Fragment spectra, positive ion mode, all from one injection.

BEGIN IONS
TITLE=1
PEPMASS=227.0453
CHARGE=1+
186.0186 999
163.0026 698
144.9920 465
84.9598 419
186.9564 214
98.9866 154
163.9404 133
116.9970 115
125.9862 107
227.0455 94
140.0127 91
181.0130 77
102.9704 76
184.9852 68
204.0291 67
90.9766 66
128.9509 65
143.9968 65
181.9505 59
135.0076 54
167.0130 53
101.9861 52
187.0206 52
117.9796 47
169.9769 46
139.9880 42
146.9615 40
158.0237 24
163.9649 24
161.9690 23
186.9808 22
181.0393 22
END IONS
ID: No confident match or formula. Retention 4.0 min.

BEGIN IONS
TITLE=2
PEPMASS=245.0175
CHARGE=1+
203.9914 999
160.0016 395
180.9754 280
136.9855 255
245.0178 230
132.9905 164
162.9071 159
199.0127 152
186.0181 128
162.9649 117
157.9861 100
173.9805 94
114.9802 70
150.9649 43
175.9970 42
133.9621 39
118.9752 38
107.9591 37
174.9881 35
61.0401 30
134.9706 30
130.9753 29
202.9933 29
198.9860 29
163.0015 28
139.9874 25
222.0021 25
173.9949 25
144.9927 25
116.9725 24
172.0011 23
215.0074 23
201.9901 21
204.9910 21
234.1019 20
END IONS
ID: No annotation. Retention 5.1 min.

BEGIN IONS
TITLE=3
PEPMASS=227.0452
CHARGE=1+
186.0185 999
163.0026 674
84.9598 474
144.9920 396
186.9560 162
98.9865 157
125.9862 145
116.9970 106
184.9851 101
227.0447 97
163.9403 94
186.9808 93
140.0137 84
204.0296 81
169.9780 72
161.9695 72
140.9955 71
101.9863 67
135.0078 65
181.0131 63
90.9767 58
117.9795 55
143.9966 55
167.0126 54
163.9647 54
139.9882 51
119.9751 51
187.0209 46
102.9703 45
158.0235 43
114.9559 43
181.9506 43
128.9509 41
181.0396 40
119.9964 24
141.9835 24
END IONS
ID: No confident match or formula. Retention 4.3 min.

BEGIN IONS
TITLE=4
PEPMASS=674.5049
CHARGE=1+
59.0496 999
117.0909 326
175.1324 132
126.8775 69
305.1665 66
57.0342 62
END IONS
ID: [M+NH4]+ of C33H68O12: PPG (11), CC(O)COC(C)COC(C)COC(C)COC(C)COC(C)COC(C)COC(C)COC(C)COC(C)COC(C)CO. Confidence 0.93. Retention 4.8 min.
Peak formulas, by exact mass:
m/z 57.0342 C3H5O+
m/z 59.0496 C3H7O+
m/z 117.0909 C6H13O2+
m/z 175.1324 C9H19O3+
Candidates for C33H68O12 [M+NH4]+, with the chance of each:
PPG (11), CC(O)COC(C)COC(C)COC(C)COC(C)COC(C)COC(C)COC(C)COC(C)COC(C)COC(C)CO (0.93)
not listed (0.07)

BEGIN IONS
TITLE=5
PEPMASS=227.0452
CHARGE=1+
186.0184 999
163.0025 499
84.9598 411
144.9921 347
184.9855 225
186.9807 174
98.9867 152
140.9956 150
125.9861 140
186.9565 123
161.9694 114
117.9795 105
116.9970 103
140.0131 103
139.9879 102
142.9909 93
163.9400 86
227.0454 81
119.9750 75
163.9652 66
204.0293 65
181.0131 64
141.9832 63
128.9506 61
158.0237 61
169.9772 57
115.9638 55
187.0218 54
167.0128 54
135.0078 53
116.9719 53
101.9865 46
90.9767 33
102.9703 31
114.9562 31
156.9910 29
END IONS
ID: Unassigned. Retention 4.7 min.

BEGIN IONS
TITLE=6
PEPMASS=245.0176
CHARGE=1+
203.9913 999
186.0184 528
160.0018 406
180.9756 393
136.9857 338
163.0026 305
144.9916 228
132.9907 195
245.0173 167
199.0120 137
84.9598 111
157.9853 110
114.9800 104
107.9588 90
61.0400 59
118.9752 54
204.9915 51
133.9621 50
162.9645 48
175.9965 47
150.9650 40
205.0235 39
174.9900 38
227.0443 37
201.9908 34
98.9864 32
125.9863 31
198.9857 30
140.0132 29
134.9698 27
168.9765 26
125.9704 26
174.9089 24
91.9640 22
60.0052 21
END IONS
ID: Not annotated. Retention 4.9 min.

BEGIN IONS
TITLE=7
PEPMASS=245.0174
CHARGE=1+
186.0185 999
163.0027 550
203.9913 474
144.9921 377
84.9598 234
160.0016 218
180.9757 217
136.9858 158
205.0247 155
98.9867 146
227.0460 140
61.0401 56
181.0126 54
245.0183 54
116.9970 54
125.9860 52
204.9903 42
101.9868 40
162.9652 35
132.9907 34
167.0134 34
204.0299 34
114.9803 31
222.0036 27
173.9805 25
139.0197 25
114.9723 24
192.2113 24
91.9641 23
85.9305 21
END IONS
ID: No annotation. Retention 4.7 min.

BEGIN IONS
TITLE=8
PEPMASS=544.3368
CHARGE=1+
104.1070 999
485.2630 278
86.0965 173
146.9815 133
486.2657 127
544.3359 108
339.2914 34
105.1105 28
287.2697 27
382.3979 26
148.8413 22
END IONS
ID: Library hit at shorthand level: LPC 18:1 | C26H52NO7P | [M+Na]+. Retention 5.2 min.
Peak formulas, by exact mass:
m/z 86.0965 C5H12N+
m/z 104.1070 C5H14NO+
m/z 146.9815 C2H5NaO4P+
m/z 485.2630 C23H43NaO7P+ loss of C3H9N
m/z 544.3359 C26H52NNaO7P+ (precursor)

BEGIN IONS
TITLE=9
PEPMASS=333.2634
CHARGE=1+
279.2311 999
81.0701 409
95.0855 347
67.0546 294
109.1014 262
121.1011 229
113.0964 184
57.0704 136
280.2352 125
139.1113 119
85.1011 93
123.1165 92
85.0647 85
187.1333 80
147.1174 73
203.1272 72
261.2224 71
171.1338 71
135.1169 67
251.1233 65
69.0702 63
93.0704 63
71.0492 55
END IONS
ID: Ion C18H37O5+, likely [M+H]+ of C18H36O5; structure open. Confidence 0.94. Retention 4.4 min.
Peak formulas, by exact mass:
m/z 57.0704 C4H9+
m/z 67.0546 C5H7+
m/z 69.0702 C5H9+
m/z 71.0492 C4H7O+
m/z 81.0701 C6H9+
m/z 85.0647 C5H9O+
m/z 85.1011 C6H13+
m/z 93.0704 C7H9+
m/z 95.0855 C7H11+
m/z 109.1014 C8H13+
m/z 113.0964 C7H13O+
m/z 121.1011 C9H13+
m/z 123.1165 C9H15+
m/z 135.1169 C10H15+ loss of C8H22O5
m/z 139.1113 C9H15O+ loss of C9H22O4
m/z 147.1174 C11H15+ loss of C7H22O5
m/z 187.1333 C10H19O3+ loss of C8H18O2
m/z 203.1272 C10H19O4+ loss of C8H18O
m/z 279.2311 C18H31O2+ loss of 3 H2O
Candidates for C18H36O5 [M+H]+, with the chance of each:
CCCCCC(O)C(O)CC(O)CCCCCCCCC(=O)O (in silico) (0.05)
9,10,13-trihydroxystearic acid, CCCCCC(O)CCC(O)C(O)CCCCCCCC(=O)O (0.04)
9,12,13-trihydroxyoctadecanoic acid, CCCCCC(O)C(O)CCC(O)CCCCCCCC(=O)O (in silico) (0.03)
not listed (0.88)

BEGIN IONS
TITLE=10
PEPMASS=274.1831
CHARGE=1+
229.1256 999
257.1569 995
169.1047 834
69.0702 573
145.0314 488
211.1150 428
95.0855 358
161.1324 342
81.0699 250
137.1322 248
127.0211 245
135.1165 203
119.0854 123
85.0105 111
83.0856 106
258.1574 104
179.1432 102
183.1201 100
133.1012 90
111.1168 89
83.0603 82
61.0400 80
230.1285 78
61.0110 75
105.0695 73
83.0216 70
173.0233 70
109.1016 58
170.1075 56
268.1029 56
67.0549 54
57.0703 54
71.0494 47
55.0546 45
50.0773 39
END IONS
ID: Ion formula C14H28NO2S+; adduct and structure open. Confidence 0.93. Retention 3.8 min.
Peak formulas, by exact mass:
m/z 55.0546 C4H7+
m/z 57.0703 C4H9+
m/z 61.0110 C2H5S+
m/z 67.0549 C5H7+
m/z 69.0702 C5H9+
m/z 71.0494 C4H7O+
m/z 81.0699 C6H9+ loss of C8H19NO2S
m/z 83.0856 C6H11+ loss of C8H17NO2S
m/z 85.0105 C4H5S+ loss of C10H23NO2
m/z 95.0855 C7H11+ loss of C7H17NO2S
m/z 105.0695 C8H9+ loss of C6H19NO2S
m/z 109.1016 C8H13+ loss of C6H15NO2S
m/z 111.1168 C8H15+ loss of C6H13NO2S
m/z 119.0854 C9H11+ loss of C5H17NO2S
m/z 127.0211 C6H7OS+ loss of C8H21NO
m/z 133.1012 C10H13+ loss of C4H15NO2S
m/z 135.1165 C10H15+ loss of C4H13NO2S
m/z 137.1322 C10H17+ loss of C4H11NO2S
m/z 145.0314 C6H9O2S+ loss of C8H19N
m/z 161.1324 C12H17+ loss of C2H11NO2S
m/z 169.1047 C10H17S+ loss of C4H11NO2
m/z 179.1432 C12H19O+ loss of C2H9NOS
m/z 183.1201 C11H19S+ loss of C3H9NO2
m/z 211.1150 C12H19OS+ loss of C2H9NO
m/z 229.1256 C12H21O2S+ loss of C2H7N
m/z 257.1569 C14H25O2S+ loss of NH3

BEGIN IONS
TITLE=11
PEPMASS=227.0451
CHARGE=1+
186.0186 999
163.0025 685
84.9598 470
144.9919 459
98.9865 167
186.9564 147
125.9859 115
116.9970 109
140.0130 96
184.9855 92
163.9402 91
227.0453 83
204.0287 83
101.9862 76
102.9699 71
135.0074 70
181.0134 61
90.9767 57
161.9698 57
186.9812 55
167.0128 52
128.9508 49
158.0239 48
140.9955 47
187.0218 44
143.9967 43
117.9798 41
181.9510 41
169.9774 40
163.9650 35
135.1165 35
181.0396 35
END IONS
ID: Unassigned. Retention 4.2 min.

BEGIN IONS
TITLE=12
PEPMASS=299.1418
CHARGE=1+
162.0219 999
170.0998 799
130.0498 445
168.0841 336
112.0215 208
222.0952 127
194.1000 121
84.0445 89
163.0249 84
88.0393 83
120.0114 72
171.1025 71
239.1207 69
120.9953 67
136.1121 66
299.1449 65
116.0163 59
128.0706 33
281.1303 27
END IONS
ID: Formula only (level 4): C14H22N2O3S, [M+H]+. Retention 3.6 min.
Peak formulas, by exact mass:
m/z 84.0445 C4H6NO+
m/z 88.0393 C3H6NO2+
m/z 112.0215 C5H6NS+ loss of C9H17NO3
m/z 116.0163 C4H6NOS+ loss of C10H17NO2
m/z 120.0114 C3H6NO2S+ loss of C11H17NO
m/z 120.9953 C3H5O3S+ loss of C11H18N2
m/z 130.0498 C5H8NO3+ loss of C9H15NS
m/z 136.1121 C9H14N+ loss of C5H9NO3S
m/z 162.0219 C5H8NO3S+ loss of C9H15N
m/z 168.0841 C9H14NS+ loss of C5H9NO3
m/z 170.0998 C9H16NS+ loss of C5H7NO3
m/z 194.1000 C11H16NS+ loss of C3H7NO3
m/z 222.0952 C12H16NOS+ loss of C2H7NO2
m/z 239.1207 C12H19N2OS+ loss of C2H4O2
m/z 299.1449 C14H23N2O3S+ (precursor)

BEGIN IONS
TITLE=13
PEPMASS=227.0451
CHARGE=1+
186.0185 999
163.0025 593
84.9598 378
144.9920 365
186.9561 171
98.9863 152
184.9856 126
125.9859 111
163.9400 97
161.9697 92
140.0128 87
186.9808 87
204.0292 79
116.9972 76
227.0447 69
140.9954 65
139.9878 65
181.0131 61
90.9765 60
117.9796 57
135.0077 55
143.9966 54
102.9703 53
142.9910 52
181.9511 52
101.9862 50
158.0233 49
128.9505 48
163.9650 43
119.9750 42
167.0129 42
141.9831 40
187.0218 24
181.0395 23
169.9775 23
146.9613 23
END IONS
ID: Not annotated. Retention 4.5 min.

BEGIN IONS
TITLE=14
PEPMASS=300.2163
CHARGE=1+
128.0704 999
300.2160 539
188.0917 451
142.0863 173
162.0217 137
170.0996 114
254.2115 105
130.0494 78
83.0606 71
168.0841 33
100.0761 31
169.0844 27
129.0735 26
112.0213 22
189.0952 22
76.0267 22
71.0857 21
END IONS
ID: Ion C16H30NO4+, likely [M+H]+ of C16H29NO4; structure open. Likely class: Carboxylic acids and derivatives. Confidence 0.97. Retention 3.6 min.
Peak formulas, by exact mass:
m/z 128.0704 C6H10NO2+ loss of C10H20O2
m/z 130.0494 C5H8NO3+ loss of C11H22O
m/z 142.0863 C7H12NO2+ loss of C9H18O2
m/z 188.0917 C8H14NO4+ loss of C8H16
m/z 254.2115 C15H28NO2+ loss of CH2O2
m/z 300.2160 C16H30NO4+ (precursor)
Candidates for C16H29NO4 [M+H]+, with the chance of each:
4-(2-ethylhexoxy)-4-oxo-2-pyrrolidin-1-ylbutanoic acid, CCCCC(CC)COC(=O)CC(C(=O)O)N1CCCC1 (0.22)
CCCCC(CC)COC(=O)CCN1CCCC1C(=O)O (in silico) (0.08)
not listed (0.70)

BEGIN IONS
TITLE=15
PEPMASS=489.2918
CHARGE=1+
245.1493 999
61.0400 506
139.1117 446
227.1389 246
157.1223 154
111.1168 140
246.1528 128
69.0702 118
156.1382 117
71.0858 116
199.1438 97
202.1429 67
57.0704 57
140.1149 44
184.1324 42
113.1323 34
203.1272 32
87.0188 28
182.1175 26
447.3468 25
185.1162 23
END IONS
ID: Ion formula C22H41N4O8+; adduct and structure open. Confidence 0.92. Retention 3.6 min.
Peak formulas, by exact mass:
m/z 57.0704 C4H9+
m/z 69.0702 C5H9+
m/z 71.0858 C5H11+
m/z 111.1168 C8H15+
m/z 139.1117 C9H15O+
m/z 156.1382 C9H18NO+
m/z 157.1223 C9H17O2+
m/z 184.1324 C10H18NO2+
m/z 199.1438 C10H19N2O2+
m/z 202.1429 C10H20NO3+
m/z 227.1389 C11H19N2O3+
m/z 245.1493 C11H21N2O4+

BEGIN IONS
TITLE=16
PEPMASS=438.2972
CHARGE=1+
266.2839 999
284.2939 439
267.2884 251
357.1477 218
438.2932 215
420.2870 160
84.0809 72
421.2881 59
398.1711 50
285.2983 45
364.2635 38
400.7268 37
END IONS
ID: Ion C21H45NO6P+, likely [M+H]+ of C21H44NO6P; structure open. Confidence 0.95. Retention 5.2 min.
Peak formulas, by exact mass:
m/z 84.0809 C5H10N+
m/z 266.2839 C18H36N+ loss of C3H9O6P
m/z 284.2939 C18H38NO+ loss of C3H7O5P
m/z 420.2870 C21H43NO5P+ loss of H2O
m/z 438.2932 C21H45NO6P+ (precursor)

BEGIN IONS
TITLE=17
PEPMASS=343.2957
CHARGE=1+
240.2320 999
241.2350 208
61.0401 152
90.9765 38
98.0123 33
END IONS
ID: Ion formula C19H39N2O3+; adduct and structure open. Confidence 1.00. Retention 4.2 min.
Peak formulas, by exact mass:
m/z 240.2320 C15H30NO+ loss of C4H9NO2

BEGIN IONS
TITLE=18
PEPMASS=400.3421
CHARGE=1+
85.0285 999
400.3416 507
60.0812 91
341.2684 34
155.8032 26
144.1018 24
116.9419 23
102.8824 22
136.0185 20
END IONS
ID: Level 3: CAR 16:0 | C23H45NO4 | [M+H]+. Retention 5.2 min.
Peak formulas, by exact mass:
m/z 60.0812 C3H10N+
m/z 85.0285 C4H5O2+
m/z 400.3416 C23H46NO4+ (precursor)

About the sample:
Source: Rattus norvegicus
MS platform: Q Exactive
Study design: Rat plasma and urine were profiled by untargeted LC-MS/MS to study gut microbiome metabolites that are cleared by renal organic anion transporters. The runs include plasma and urine samples from rats, blanks, standard mixes, resuspension solvent and wash runs.
Preparation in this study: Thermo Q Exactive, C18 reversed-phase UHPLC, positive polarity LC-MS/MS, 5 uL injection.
Method: C18 RP-UHPLC, Q Exactive, positive mode
Material: urine
Repository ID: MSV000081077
